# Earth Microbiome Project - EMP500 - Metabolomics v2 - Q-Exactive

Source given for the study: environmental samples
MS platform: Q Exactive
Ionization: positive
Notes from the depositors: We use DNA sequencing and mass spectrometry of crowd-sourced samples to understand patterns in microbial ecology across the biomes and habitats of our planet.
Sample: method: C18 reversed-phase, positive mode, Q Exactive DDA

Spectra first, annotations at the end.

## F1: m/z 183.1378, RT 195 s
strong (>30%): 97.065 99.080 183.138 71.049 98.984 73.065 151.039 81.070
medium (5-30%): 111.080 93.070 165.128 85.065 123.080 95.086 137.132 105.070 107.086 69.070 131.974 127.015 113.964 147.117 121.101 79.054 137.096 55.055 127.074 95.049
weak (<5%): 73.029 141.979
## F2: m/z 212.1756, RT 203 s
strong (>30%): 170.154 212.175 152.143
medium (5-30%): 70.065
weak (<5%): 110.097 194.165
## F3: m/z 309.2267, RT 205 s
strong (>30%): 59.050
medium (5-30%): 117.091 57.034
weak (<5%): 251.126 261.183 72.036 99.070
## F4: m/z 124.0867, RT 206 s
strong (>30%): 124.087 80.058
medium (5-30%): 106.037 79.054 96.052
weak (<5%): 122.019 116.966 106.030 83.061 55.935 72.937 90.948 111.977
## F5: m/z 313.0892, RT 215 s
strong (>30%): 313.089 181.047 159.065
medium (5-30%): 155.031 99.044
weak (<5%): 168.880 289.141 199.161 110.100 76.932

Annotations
F1 (183.1378): The ion is C11H19O2+. (p = 1.00).
Peaks: m/z 183.138 C11H19O2+ precursor; m/z 165.128 C11H17O+ loss of H2O; m/z 147.117 C11H15+ loss of 2 H2O; m/z 137.132 C10H17+ loss of CH2O2; m/z 137.096 C9H13O+ loss of C2H6O; m/z 123.080 C8H11O+ loss of C3H8O; m/z 121.101 C9H13+ loss of C2H6O2; m/z 111.080 C7H11O+ loss of C4H8O; m/z 107.086 C8H11+ loss of C3H8O2; m/z 105.070 C8H9+ loss of C3H10O2; m/z 99.080 C6H11O+ loss of C5H8O; m/z 97.065 C6H9O+ loss of C5H10O; m/z 95.086 C7H11+ loss of C4H8O2; m/z 95.049 C6H7O+ loss of C5H12O; m/z 93.070 C7H9+ loss of C4H10O2; m/z 85.065 C5H9O+ loss of C6H10O; m/z 81.070 C6H9+ loss of C5H10O2; m/z 79.054 C6H7+ loss of C5H12O2; m/z 73.065 C4H9O+ loss of C7H10O; m/z 73.029 C3H5O2+ loss of C8H14; m/z 71.049 C4H7O+ loss of C7H12O; m/z 69.070 C5H9+ loss of C6H10O2; m/z 55.055 C4H7+ loss of C7H12O2
F2 (212.1756): Ion C11H22N3O+, likely [M+H]+ of C11H21N3O; structure open.
Peaks: m/z 212.175 C11H22N3O+ precursor; m/z 170.154 C10H20NO+ loss of CH2N2; m/z 152.143 C10H18N+ loss of CH4N2O; m/z 70.065 C4H8N+ loss of C7H14N2O
F3 (309.2267): Ion C15H33O6+, likely [M+H]+ of C15H32O6; structure open. Likely class: Organooxygen compounds. (p = 1.00).
Ranked candidates for C15H32O6 [M+H]+: PPG (5), CC(O)COC(C)COC(C)COC(C)COC(C)CO, p=28%; CC(O)COCC(C)OC(C)COCC(C)OC(C)CO, p=8%; CC(O)COC(C)COCC(C)OCC(C)OCC(C)O, p=4%; OCCCOCCCOCCCOCCCOCCCO, p=3%; none of these, p=57%
Peaks: m/z 117.091 C6H13O2+ loss of C9H20O4; m/z 59.050 C3H7O+; m/z 57.034 C3H5O+
F4 (124.0867): No annotation.
F5 (313.0892): Ion C12H18NaO8+, likely [M+Na]+ of C12H18O8; structure open. (p = 0.98).
Ranked candidates for C12H18O8 [M+Na]+: COC(=O)CCC(=O)OCCOC(=O)CCC(=O)OC, p=17%; 2-(2-acetyloxypropanoyloxy)ethyl 2-acetyloxypropanoate, CC(=O)OC(C)C(=O)OCCOC(=O)C(C)OC(C)=O, p=11%; 2,3-diacetyloxypropyl 2-acetyloxypropanoate, CC(=O)OCC(COC(=O)C(C)OC(C)=O)OC(C)=O, p=10%; 2-(3-acetyloxypropanoyloxy)ethyl 3-acetyloxypropanoate, CC(=O)OCCC(=O)OCCOC(=O)CCOC(C)=O, p=9%; none of these, p=53%
Peaks: m/z 313.089 C12H18NaO8+ precursor; m/z 181.047 C7H10NaO4+ loss of C5H8O4; m/z 159.065 C7H11O4+ loss of C5H7NaO4; m/z 155.031 C5H8NaO4+ loss of C7H10O4; m/z 99.044 C5H7O2+
